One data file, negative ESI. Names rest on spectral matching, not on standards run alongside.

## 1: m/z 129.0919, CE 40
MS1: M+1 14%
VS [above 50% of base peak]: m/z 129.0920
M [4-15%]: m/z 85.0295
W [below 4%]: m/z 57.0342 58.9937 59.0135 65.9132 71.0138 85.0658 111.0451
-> Likely formula C7H14O2 ([M-H]-, ion C7H13O2-). (p = 0.96). RT 11.0 min.
Peak formulas, by exact mass: 57.0342 C3H5O- loss of C4H8O | 59.0135 C2H3O2- loss of C5H10 | 71.0138 C3H3O2- loss of C4H10 | 85.0295 C4H5O2- loss of C3H8 | 85.0658 C5H9O- loss of C2H4O | 129.0920 C7H13O2- precursor
Possible structures for C7H14O2 [M-H]- (probability): 0.04 3,4-dimethyl valeric acid, CC(C)C(C)CC(=O)O | 0.04 2-Ethyl-2-methylbutanoic acid, CCC(C)(CC)C(=O)O | 0.04 2,2-Dimethylpentanoic acid, CCCC(C)(C)C(=O)O | 0.88 none of these

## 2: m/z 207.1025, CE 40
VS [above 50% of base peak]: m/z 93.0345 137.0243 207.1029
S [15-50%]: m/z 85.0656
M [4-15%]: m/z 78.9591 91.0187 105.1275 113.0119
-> Likely formula C12H16O3 ([M-H]-, ion C12H15O3-). Class: Benzene and substituted derivatives. (p = 1.00). RT 11.2 min.
Peak formulas, by exact mass: 85.0656 C5H9O- | 93.0345 C6H5O- | 137.0243 C7H5O3- loss of C5H10 | 207.1029 C12H15O3- precursor
Possible structures for C12H16O3 [M-H]- (probability): 0.32 Isoamyl salicylate, CC(C)CCOC(=O)c1ccccc1O | 0.21 Amyl salicylate, CCCCCOC(=O)c1ccccc1O | 0.04 2-methylbutyl 2-hydroxybenzoate, CCC(C)COC(=O)c1ccccc1O | 0.43 none of these

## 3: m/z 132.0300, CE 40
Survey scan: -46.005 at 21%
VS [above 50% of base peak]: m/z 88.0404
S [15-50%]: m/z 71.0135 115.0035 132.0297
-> Ion formula C4H6NO4-; adduct and structure open. (p = 1.00). RT 11.3 min.
Peak formulas, by exact mass: 71.0135 C3H3O2- loss of CH3NO2 | 88.0404 C3H6NO2- loss of CO2 | 115.0035 C4H3O4- loss of NH3 | 132.0297 C4H6NO4- precursor

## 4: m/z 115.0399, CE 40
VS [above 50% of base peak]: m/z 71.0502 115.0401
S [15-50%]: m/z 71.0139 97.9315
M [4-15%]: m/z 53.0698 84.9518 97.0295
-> Likely formula C5H8O3 ([M-H]-, ion C5H7O3-). (p = 0.95). RT 10.9 min.
Peak formulas, by exact mass: 71.0139 C3H3O2- loss of C2H4O | 71.0502 C4H7O- loss of CO2 | 97.0295 C5H5O2- loss of H2O | 115.0401 C5H7O3- precursor
Possible structures for C5H8O3 [M-H]- (probability): 0.18 3-hydroxycyclobutane-1-carboxylic acid, O=C(O)C1CC(O)C1 | 0.15 4-hydroxypent-2-enoic acid, CC(O)C=CC(=O)O | 0.06 2-hydroxycyclobutane-1-carboxylic acid, O=C(O)C1CCC1O | 0.04 5-oxopentanoate, O=CCCCC(=O)O | 0.03 4-methyloxetane-2-carboxylic acid, CC1CC(C(=O)O)O1 | 0.54 none of these

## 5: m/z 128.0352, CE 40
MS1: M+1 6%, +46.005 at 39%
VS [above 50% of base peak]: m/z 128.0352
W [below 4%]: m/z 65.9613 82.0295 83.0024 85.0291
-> Ion formula C5H6NO3-; adduct and structure open. (p = 1.00). RT 11.1 min.
Peak formulas, by exact mass: 82.0295 C4H4NO- loss of CH2O2 | 85.0291 C4H5O2- loss of HNCO | 128.0352 C5H6NO3- precursor

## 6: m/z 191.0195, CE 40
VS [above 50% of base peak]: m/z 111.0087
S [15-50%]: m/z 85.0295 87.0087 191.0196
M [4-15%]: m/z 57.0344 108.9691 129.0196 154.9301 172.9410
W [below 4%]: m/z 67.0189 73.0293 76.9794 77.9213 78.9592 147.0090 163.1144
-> Putatively Citric acid (C6H8O7, [M-H]-): O=C(O)CC(O)(CC(=O)O)C(=O)O. Belongs to Organic acids and derivatives > Carboxylic acids and derivatives. RT 11.3 min.
Peak formulas, by exact mass: 57.0344 C3H5O- | 67.0189 C4H3O- | 85.0295 C4H5O2- | 87.0087 C3H3O3- | 111.0087 C5H3O3- loss of CH4O4 | 129.0196 C5H5O4- loss of CH2O3 | 191.0196 C6H7O7- precursor

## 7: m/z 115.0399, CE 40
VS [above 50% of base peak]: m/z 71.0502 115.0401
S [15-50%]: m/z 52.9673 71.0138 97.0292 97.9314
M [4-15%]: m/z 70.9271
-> Likely formula C5H8O3 ([M-H]-, ion C5H7O3-). (p = 0.94). RT 11.1 min.
Peak formulas, by exact mass: 71.0138 C3H3O2- loss of C2H4O | 71.0502 C4H7O- loss of CO2 | 97.0292 C5H5O2- loss of H2O | 115.0401 C5H7O3- precursor
Possible structures for C5H8O3 [M-H]- (probability): 0.18 3-hydroxycyclobutane-1-carboxylic acid, O=C(O)C1CC(O)C1 | 0.15 4-hydroxypent-2-enoic acid, CC(O)C=CC(=O)O | 0.06 2-hydroxycyclobutane-1-carboxylic acid, O=C(O)C1CCC1O | 0.04 5-oxopentanoate, O=CCCCC(=O)O | 0.03 4-methyloxetane-2-carboxylic acid, CC1CC(C(=O)O)O1 | 0.54 none of these

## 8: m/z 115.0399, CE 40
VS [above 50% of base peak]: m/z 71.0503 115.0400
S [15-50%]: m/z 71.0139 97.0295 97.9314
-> Likely formula C5H8O3 ([M-H]-, ion C5H7O3-). (p = 0.98). RT 11.3 min.
Peak formulas, by exact mass: 71.0139 C3H3O2- loss of C2H4O | 71.0503 C4H7O- loss of CO2 | 97.0295 C5H5O2- loss of H2O | 115.0400 C5H7O3- precursor
Possible structures for C5H8O3 [M-H]- (probability): 0.37 Levulinic acid, CC(=O)CCC(=O)O | 0.08 5-oxopentanoate, O=CCCCC(=O)O | 0.06 3-methylbut-2-eneperoxoic acid, CC(C)=CC(=O)OO | 0.05 2-Oxopentanoic acid, CCCC(=O)C(=O)O | 0.44 none of these

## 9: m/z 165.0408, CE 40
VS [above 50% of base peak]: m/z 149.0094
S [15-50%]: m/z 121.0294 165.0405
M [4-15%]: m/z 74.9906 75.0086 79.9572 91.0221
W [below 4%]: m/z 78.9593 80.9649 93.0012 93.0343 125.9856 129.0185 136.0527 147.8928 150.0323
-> Unknown. RT 11.2 min.

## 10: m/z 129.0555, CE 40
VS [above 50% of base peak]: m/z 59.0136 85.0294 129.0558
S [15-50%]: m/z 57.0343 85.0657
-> Ion formula C6H9O3-; adduct and structure open. (p = 1.00). RT 11.2 min.
Peak formulas, by exact mass: 57.0343 C3H5O- loss of C3H4O2 | 59.0136 C2H3O2- loss of C4H6O | 85.0294 C4H5O2- loss of C2H4O | 85.0657 C5H9O- loss of CO2 | 129.0558 C6H9O3- precursor

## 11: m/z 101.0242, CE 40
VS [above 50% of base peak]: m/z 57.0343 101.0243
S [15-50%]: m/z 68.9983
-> Ion formula C4H5O3-; adduct and structure open. (p = 1.00). RT 11.0 min.
Peak formulas, by exact mass: 57.0343 C3H5O- loss of CO2 | 68.9983 C3HO2- loss of CH4O | 101.0243 C4H5O3- precursor

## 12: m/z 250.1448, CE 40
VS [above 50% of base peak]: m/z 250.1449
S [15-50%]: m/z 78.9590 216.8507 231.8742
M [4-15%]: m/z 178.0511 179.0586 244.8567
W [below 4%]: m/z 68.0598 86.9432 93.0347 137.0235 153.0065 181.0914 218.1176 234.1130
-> Unknown. RT 11.2 min.

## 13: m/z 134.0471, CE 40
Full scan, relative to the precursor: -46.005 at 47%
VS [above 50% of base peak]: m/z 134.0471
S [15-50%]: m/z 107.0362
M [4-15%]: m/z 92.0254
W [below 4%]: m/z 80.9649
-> Ion formula C5H4N5-; adduct and structure open. (p = 1.00). RT 11.2 min.
Peak formulas, by exact mass: 92.0254 C4H2N3- loss of CH2N2 | 107.0362 C4H3N4- loss of HCN | 134.0471 C5H4N5- precursor

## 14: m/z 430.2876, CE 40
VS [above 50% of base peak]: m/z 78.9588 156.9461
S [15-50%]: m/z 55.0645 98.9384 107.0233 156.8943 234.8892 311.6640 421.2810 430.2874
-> No annotation. RT 11.1 min.

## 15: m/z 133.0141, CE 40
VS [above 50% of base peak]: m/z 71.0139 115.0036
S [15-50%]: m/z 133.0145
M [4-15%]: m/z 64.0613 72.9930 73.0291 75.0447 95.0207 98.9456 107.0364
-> Likely formula C4H6O5 ([M-H]-, ion C4H5O5-). (p = 0.97). RT 11.1 min.
Peak formulas, by exact mass: 71.0139 C3H3O2- loss of CH2O3 | 72.9930 C2HO3- loss of C2H4O2 | 115.0036 C4H3O4- loss of H2O | 133.0145 C4H5O5- precursor
Possible structures for C4H6O5 [M-H]- (probability): 0.44 Malic acid, O=C(O)CC(O)C(=O)O | 0.03 2,3-dihydroxy-4-oxobutanoic acid, O=CC(O)C(O)C(=O)O | 0.53 none of these

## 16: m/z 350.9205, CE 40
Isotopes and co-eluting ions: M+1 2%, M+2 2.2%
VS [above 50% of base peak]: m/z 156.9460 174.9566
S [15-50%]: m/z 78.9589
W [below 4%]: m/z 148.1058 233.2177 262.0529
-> Not annotated. RT 11.3 min.

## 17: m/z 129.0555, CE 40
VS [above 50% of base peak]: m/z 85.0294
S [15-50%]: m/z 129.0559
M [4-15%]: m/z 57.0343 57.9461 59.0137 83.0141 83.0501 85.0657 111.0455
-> Ion formula C6H9O3-; adduct and structure open. (p = 1.00). RT 11.1 min.
Peak formulas, by exact mass: 57.0343 C3H5O- loss of C3H4O2 | 59.0137 C2H3O2- loss of C4H6O | 83.0141 C4H3O2- loss of C2H6O | 83.0501 C5H7O- loss of CH2O2 | 85.0294 C4H5O2- loss of C2H4O | 85.0657 C5H9O- loss of CO2 | 111.0455 C6H7O2- loss of H2O | 129.0559 C6H9O3- precursor

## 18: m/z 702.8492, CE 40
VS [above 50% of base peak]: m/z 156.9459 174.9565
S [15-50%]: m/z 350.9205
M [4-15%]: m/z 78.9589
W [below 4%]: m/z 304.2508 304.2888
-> Unknown. RT 11.0 min.

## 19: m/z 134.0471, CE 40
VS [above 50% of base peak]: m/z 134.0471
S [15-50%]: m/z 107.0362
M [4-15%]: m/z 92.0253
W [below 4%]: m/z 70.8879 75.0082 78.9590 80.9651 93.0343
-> Ion formula C5H4N5-; adduct and structure open. (p = 1.00). RT 11.0 min.
Peak formulas, by exact mass: 92.0253 C4H2N3- loss of CH2N2 | 107.0362 C4H3N4- loss of HCN | 134.0471 C5H4N5- precursor

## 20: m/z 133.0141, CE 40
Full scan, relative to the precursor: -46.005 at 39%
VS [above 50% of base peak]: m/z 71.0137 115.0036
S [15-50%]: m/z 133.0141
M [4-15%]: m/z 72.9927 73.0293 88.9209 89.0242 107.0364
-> Ion formula C4H5O5-; adduct and structure open. May be an in-source fragment. (p = 1.00). RT 11.3 min.
Peak formulas, by exact mass: 71.0137 C3H3O2- loss of CH2O3 | 72.9927 C2HO3- loss of C2H4O2 | 89.0242 C3H5O3- loss of CO2 | 115.0036 C4H3O4- loss of H2O | 133.0141 C4H5O5- precursor

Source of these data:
Mass spectrometer: Thermo Q Exactive HF-X Orbitrap
Run details: run type: pooled QC; method: data-dependent MS/MS, negative mode; material: Brain; chromatography: HILIC; SeQuant ZIC- pHILIC (150 x 2.1mm,5um)
Title: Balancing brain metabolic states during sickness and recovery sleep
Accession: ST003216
